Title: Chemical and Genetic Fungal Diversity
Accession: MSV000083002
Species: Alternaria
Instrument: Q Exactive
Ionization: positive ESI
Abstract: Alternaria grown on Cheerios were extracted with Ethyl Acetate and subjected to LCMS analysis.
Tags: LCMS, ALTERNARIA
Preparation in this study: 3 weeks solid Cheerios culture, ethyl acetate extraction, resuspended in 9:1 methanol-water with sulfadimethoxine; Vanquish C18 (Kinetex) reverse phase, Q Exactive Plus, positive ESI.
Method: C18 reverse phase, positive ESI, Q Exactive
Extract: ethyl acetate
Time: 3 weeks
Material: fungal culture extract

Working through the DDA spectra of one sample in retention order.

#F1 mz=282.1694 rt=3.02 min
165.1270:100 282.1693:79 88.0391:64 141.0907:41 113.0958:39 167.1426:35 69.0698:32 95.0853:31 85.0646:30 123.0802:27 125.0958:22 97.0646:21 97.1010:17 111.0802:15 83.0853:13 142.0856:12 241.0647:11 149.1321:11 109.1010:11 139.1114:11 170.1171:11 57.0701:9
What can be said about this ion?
The ion is C15H24NO4+. Estimated probability 0.99.

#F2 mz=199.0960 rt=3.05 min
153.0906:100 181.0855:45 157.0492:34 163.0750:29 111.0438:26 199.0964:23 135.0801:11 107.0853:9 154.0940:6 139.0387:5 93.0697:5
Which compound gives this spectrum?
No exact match. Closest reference: Frequentin, CCCC=CC=CC1CC(O)C(O)C(=O)C1C=O ([M+H]+ 253.1434), shifted by -54.0470 (-C4H6). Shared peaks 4, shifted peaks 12. So [M+H]+ of C10H14O4. The scaffold is a hypothesis.

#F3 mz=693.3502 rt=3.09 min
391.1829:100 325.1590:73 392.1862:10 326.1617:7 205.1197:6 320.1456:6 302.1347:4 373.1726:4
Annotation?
No annotation.

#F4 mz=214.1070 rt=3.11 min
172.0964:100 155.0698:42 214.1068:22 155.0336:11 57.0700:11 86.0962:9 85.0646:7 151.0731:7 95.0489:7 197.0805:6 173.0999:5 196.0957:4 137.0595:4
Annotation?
Main product ions: 172.0964 C8H14NO3+, 155.0698 C8H11O3+, 155.0336 C7H7O4+, 57.0700 C4H9+. The ion is C10H16NO4+. Estimated probability 1.00.

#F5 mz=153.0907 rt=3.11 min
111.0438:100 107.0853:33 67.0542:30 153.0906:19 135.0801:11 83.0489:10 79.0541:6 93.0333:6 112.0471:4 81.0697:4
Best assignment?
The ion is C9H13O2+. Estimated probability 0.99.

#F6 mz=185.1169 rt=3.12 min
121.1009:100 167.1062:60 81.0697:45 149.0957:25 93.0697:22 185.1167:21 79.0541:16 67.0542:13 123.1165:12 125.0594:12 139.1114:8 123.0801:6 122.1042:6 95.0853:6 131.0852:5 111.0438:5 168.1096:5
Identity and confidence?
C10H17O3+; most likely C10H16O3 as [M+H]+. No structure assigned. Estimated probability 0.94.

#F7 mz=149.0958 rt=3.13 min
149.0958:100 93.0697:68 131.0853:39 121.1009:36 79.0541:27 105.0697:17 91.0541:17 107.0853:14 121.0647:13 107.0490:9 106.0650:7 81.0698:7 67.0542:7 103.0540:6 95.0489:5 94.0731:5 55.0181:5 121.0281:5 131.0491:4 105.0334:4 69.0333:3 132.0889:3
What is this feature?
The ion is C10H13O+. Estimated probability 1.00.

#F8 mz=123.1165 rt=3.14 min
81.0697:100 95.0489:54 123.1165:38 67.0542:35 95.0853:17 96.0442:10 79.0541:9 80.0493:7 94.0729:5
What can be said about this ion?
The ion is C9H15+. Estimated probability 0.98.

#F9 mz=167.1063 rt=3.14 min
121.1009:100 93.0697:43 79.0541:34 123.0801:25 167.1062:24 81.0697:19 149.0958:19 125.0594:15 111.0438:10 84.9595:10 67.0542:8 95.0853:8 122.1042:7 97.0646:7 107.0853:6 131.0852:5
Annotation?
Fragment formulas: 93.0697 C7H9+, 79.0541 C6H7+. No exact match. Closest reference: FA 9:2 ([M+H]+ 155.1067), shifted by +12.0000 (+C). (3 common, 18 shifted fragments) Likely C10H14O2, observed as [M+H]+. The link is tentative. Co-elutes with F6, which gives this ion as a fragment: possibly formed in the source.

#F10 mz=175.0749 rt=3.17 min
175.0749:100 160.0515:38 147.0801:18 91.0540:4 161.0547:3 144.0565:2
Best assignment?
The ion is C11H11O2+. Estimated probability 1.00.
Candidates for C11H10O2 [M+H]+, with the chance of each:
4-Methoxy-1-naphthol, COc1ccc(O)c2ccccc12 (37%)
8-Methoxynaphthalene-1-ol, COc1cccc2cccc(O)c12 (6%)
5-methoxynaphthalen-1-ol, COc1cccc2c(O)cccc12 (6%)
not listed (51%)

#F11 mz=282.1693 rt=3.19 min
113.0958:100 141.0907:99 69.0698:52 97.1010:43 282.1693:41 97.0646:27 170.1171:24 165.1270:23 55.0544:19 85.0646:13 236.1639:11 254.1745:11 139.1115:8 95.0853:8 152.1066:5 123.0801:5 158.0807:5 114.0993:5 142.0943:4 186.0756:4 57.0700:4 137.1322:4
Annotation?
Fragment formulas: 141.0907 C8H13O2+, 113.0958 C7H13O+, 97.1010 C7H13+, 69.0698 C5H9+. The ion is C15H24NO4+. Estimated probability 0.99.

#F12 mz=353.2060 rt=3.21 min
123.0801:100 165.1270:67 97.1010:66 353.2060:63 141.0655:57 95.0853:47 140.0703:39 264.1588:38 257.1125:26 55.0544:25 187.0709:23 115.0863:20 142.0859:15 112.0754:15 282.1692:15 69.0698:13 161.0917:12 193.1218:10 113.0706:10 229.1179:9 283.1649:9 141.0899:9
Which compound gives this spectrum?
Fragments: 165.1270 C11H17O+, 141.0655 C6H9N2O2+, 123.0801 C8H11O+, 97.1010 C7H13+. The ion is C18H29N2O5+. Estimated probability 0.93.
